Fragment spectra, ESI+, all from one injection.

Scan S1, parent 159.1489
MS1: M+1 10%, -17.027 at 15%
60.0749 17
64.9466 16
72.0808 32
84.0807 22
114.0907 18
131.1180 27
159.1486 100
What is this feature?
Main product ions: 131.1180 C6H15N2O+, 114.0907 C6H12NO+, 84.0807 C5H10N+, 72.0808 C4H10N+. Ion formula C8H19N2O+; adduct and structure open. Confidence 0.98. Retention time: 5.3 min. Collision energy 50.

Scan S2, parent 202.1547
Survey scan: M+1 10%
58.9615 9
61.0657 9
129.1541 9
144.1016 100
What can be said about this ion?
Ion formula C9H20N3O2+; adduct and structure open. Confidence 0.93. Retention time: 5.6 min. Collision energy 50.

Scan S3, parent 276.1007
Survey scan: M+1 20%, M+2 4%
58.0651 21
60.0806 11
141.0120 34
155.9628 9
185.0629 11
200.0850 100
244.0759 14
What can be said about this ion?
Fragment formulas: 200.0850 C8H14N3OS+, 141.0120 C5H5N2OS+. Level 4: C10H17N3O4S | [M+H]+. Retention time: 5.8 min. Collision energy 50.

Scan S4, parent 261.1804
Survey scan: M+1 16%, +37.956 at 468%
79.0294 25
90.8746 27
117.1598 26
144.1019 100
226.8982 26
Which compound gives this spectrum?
Fragments: 144.1019 C7H14NO2+, 79.0294 C4H3N2+. Ion formula C12H25N2O4+; adduct and structure open. Likely class: Carboxylic acids and derivatives. Confidence 0.93. Retention time: 6.0 min. Collision energy 50.

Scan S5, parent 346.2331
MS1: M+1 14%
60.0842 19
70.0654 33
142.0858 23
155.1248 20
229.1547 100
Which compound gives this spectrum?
Assigned ions: 229.1547 C11H21N2O3+, 142.0858 C7H12NO2+, 70.0654 C4H8N+. Ion formula C16H32N3O5+; adduct and structure open. Likely class: Carboxylic acids and derivatives. Confidence 0.99. Retention time: 6.0 min. Collision energy 50.

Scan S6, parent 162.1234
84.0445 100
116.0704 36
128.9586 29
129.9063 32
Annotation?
Assigned ions: 116.0704 C5H10NO2+, 84.0445 C4H6NO+. Ion formula C6H16N3O2+; adduct and structure open. Confidence 0.94. Retention time: 6.3 min. Collision energy 50.

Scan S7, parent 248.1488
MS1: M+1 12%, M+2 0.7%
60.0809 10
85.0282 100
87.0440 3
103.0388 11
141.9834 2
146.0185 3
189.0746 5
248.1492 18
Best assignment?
Assigned ions: 189.0746 C8H13O5+, 103.0388 C4H7O3+, 85.0282 C4H5O2+, 60.0809 C3H10N+. Fragments are those of a acylcarnitine. Mass fits CAR 4:0;O, C11H21NO5, as [M+H]+. Retention time: 6.3 min. Collision energy 50.

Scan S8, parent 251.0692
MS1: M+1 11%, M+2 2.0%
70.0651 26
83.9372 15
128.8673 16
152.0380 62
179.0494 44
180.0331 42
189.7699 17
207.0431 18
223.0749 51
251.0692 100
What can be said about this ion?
Peaks explained: 223.0749 C7H15N2O4S+, 207.0431 C6H11N2O4S+, 180.0331 C5H10NO4S+, 152.0380 C4H10NO3S+, 70.0651 C4H8N+. Ion formula C8H15N2O5S+; adduct and structure open. Confidence 0.99. Retention time: 6.4 min. Collision energy 50.

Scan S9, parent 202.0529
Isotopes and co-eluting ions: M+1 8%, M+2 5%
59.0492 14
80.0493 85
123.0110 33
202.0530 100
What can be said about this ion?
Fragments: 123.0110 C3H7O3S+, 80.0493 C5H6N+, 59.0492 C3H7O+. Ion formula C8H12NO3S+; adduct and structure open. Likely class: Pyridines and derivatives. Confidence 1.00. Retention time: 6.9 min. Collision energy 50.
Chance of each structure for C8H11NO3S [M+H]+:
3-pyridin-1-ium-1-ylpropane-1-sulfonic acid, O=S(=O)([O-])CCC[n+]1ccccc1 (0.15)
something else (0.85)

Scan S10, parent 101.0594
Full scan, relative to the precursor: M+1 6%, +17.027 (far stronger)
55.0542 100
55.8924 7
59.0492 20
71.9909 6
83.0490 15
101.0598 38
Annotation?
Fragments: 59.0492 C3H7O+, 55.0542 C4H7+. C5H9O2+; most likely C5H8O2 as [M+H]+. No structure assigned. Likely class: Lactones. Confidence 0.83. Retention time: 6.9 min. Collision energy 50.
Chance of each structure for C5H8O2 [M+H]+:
5-valerolactone, O=C1CCCCO1 (0.43)
Gamma-Valerolactone, CC1CCC(=O)O1 (0.08)
pent-2-enoic acid, CCC=CC(=O)O (0.03)
something else (0.46)

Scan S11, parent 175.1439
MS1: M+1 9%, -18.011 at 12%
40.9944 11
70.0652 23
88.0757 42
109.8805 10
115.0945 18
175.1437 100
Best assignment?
Fragment formulas: 88.0757 C4H10NO+, 70.0652 C4H8N+. Ion formula C8H19N2O2+; adduct and structure open. Likely class: Carboxylic acids and derivatives. Confidence 0.99. Retention time: 7.0 min. Collision energy 50.

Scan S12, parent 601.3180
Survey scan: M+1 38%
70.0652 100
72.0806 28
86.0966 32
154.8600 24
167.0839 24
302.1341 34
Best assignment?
Ion formula C26H45N6O10+; adduct and structure open. Confidence 1.00. Retention time: 7.2 min. Collision energy 50.

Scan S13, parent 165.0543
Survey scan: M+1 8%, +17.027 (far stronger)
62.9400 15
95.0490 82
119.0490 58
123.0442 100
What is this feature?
Ion formula C9H9O3+; adduct and structure open. Confidence 1.00. Retention time: 7.5 min. Collision energy 50.

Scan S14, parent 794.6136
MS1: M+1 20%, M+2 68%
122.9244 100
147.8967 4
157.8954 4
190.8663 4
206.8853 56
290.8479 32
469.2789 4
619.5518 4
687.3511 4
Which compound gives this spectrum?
Not annotated. Retention time: 7.6 min. Collision energy 50.

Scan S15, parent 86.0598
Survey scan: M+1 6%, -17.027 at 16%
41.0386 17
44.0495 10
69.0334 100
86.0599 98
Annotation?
Fragments: 69.0334 C4H5O+, 41.0386 C3H5+. Ion formula C4H8NO+; adduct and structure open. Confidence 1.00. Retention time: 7.7 min. Collision energy 50.

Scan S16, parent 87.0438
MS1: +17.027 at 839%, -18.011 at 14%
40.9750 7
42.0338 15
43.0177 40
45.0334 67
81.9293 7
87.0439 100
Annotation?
Main product ions: 45.0334 C2H5O+, 43.0177 C2H3O+. Ion formula C4H7O2+; adduct and structure open. May be an in-source fragment. Confidence 0.98. Retention time: 7.7 min. Collision energy 50.

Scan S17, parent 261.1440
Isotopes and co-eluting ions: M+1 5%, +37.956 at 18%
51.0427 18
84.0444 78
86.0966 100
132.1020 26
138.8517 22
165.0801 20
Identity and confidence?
Peaks explained: 86.0966 C5H12N+, 84.0444 C4H6NO+. C11H21N2O5+; most likely C11H20N2O5 as [M+H]+. No structure assigned. Likely class: Carboxylic acids and derivatives. Confidence 0.97. Retention time: 7.7 min. Collision energy 50.
Chance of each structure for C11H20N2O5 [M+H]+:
gamma-Glutamylleucine, CC(C)CC(NC(=O)CCC(N)C(=O)O)C(=O)O (0.19)
gamma-Glu-Ile, CCC(C)C(NC(=O)CCC(N)C(=O)O)C(=O)O (0.11)
Glu-Leu, CC(C)CC(NC(=O)C(N)CCC(=O)O)C(=O)O (0.09)
something else (0.61)

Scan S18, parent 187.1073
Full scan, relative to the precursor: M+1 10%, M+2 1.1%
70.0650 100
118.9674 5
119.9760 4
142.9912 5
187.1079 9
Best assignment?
C8H15N2O3+; most likely C8H14N2O3 as [M+H]+. No structure assigned. Likely class: Carboxylic acids and derivatives. Confidence 0.96. Retention time: 8.2 min. Collision energy 50.
Chance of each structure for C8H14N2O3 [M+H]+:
H-pro-ala-oh, CC(NC(=O)C1CCCN1)C(=O)O (0.31)
Alanyl-proline, CC(N)C(=O)N1CCCC1C(=O)O (0.04)
something else (0.65)

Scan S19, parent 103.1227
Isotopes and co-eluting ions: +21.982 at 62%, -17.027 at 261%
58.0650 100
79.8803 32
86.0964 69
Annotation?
Peaks explained: 86.0964 C5H12N+, 58.0650 C3H8N+. C5H15N2+; most likely C5H14N2 as [M+H]+. No structure assigned. Likely class: Organonitrogen compounds. Confidence 0.91. Retention time: 8.2 min. Collision energy 50.
Chance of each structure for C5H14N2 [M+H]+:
Dimethylaminopropylamine, CN(C)CCCN (0.30)
N-Isopropylethylenediamine, CC(C)NCCN (0.07)
2-N'-ethylpropane-2,2-diamine, CCNC(C)(C)N (0.06)
2-methylbutane-1,3-diamine, CC(N)C(C)CN (0.04)
something else (0.53)

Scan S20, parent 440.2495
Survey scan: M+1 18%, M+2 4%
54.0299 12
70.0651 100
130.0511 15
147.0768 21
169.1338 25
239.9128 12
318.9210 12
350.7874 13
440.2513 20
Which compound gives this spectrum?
Peaks explained: 169.1338 C9H17N2O+, 147.0768 C5H11N2O3+, 70.0651 C4H8N+. C20H34N5O6+; most likely C20H33N5O6 as [M+H]+. No structure assigned. Likely class: Polypeptides. Confidence 0.96. Retention time: 8.3 min. Collision energy 50.
Chance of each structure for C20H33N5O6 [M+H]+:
CC(C)C(N)C(=O)N1CCCC1C(=O)N1CCCC1C(=O)NC(CCC(N)=O)C(=O)O (in silico) (0.08)
CC(C)C(NC(=O)C1CCCN1C(=O)C1CCCN1)C(=O)NC(CCC(N)=O)C(=O)O (in silico) (0.06)
something else (0.86)

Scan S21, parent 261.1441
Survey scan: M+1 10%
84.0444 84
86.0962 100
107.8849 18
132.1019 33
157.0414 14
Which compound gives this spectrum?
Fragments: 132.1019 C6H14NO2+, 86.0962 C5H12N+, 84.0444 C4H6NO+. C11H21N2O5+; most likely C11H20N2O5 as [M+H]+. No structure assigned. Likely class: Carboxylic acids and derivatives. Confidence 0.99. Retention time: 8.3 min. Collision energy 50.
Chance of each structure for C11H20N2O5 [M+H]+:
gamma-Glutamylleucine, CC(C)CC(NC(=O)CCC(N)C(=O)O)C(=O)O (0.19)
gamma-Glu-Ile, CCC(C)C(NC(=O)CCC(N)C(=O)O)C(=O)O (0.11)
Glu-Leu, CC(C)CC(NC(=O)C(N)CCC(=O)O)C(=O)O (0.09)
something else (0.61)

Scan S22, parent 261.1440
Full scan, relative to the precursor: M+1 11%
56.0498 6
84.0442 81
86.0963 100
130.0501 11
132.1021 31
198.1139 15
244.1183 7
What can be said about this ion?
Losses: H3N (ammonia) to 244.1183, C5H7NO3 (pyroglutamic acid) to 132.1021. Characteristic ions: 86.0963 leucine/isoleucine immonium. Neutral formula C11H20N2O5 ([M+H]+); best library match gamma-Glutamylleucine, SMILES CC(C)CC(NC(=O)CCC(N)C(=O)O)C(=O)O. A positional isomer or stereoisomer could give the same spectrum. Class: Carboxylic acids and derivatives. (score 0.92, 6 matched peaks). Retention time: 8.8 min. Collision energy 50.

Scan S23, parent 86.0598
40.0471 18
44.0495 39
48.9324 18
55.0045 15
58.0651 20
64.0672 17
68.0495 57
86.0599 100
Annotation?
Fragment formulas: 68.0495 C4H6N+, 58.0651 C3H8N+, 44.0495 C2H6N+. Ion formula C4H8NO+; adduct and structure open. May be an in-source fragment. Confidence 1.00. Retention time: 8.9 min. Collision energy 50.

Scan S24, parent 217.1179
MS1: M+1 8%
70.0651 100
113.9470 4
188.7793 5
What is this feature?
Ion formula C9H17N2O4+; adduct and structure open. Likely class: Carboxylic acids and derivatives. Confidence 0.98. Retention time: 9.2 min. Collision energy 50.
Chance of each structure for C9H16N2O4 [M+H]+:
prolylthreonine, CC(O)C(NC(=O)C1CCCN1)C(=O)O (0.15)
something else (0.85)

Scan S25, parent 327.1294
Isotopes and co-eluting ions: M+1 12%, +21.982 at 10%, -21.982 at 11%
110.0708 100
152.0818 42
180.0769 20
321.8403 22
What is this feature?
Main product ions: 180.0769 C8H10N3O2+, 152.0818 C7H10N3O+, 110.0708 C5H8N3+. C13H19N4O6+; most likely C13H18N4O6 as [M+H]+. No structure assigned. Likely class: Carboxylic acids and derivatives. Confidence 0.99. Retention time: 9.4 min. Collision energy 50.
Chance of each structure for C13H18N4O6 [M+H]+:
CC(=O)NC(Cc1cnc[nH]1)C(=O)NC(CCC(=O)O)C(=O)O (in silico) (0.14)
something else (0.86)

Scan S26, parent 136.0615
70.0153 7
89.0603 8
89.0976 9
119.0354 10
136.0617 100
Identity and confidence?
Ion formula C5H6N5+; adduct and structure open. Confidence 1.00. Retention time: 9.5 min. Collision energy 50.

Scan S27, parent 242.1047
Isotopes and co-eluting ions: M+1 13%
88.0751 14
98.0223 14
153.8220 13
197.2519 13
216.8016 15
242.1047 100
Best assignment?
No annotation. Retention time: 9.5 min. Collision energy 50.

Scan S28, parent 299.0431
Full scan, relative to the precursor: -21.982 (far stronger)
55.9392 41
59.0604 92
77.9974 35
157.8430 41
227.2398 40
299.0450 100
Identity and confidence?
Ion formula C8H17KN2NaO4S+; adduct and structure open. Another ion of the same compound would help confirm this. Confidence 0.95. Retention time: 9.6 min. Collision energy 50.

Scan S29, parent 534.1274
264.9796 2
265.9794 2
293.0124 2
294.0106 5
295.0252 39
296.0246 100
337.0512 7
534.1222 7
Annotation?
Unknown. Retention time: 9.8 min. Collision energy 50.

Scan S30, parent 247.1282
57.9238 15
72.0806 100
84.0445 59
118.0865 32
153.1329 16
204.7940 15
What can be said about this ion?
C10H19N2O5+; most likely C10H18N2O5 as [M+H]+. No structure assigned. Likely class: Carboxylic acids and derivatives. Confidence 0.97. Retention time: 9.8 min. Collision energy 50.
Chance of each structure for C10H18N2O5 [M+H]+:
gamma-glutamylvaline, CC(C)C(NC(=O)CCC(N)C(=O)O)C(=O)O (0.29)
H-glu-val-oh, CC(C)C(NC(=O)C(N)CCC(=O)O)C(=O)O (0.11)
something else (0.60)

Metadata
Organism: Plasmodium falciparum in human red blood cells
MS platform: Thermo Orbitrap Exploris 240
Sample: strain: PfD7-GFP; health: infected; material: red blood cells; treatment: vehicle (DMSO); time: 8 h; chromatography: HILIC; Atlantis Premier BEH Z-HILIC (100 x 2.1mm, 1.7um)
Study: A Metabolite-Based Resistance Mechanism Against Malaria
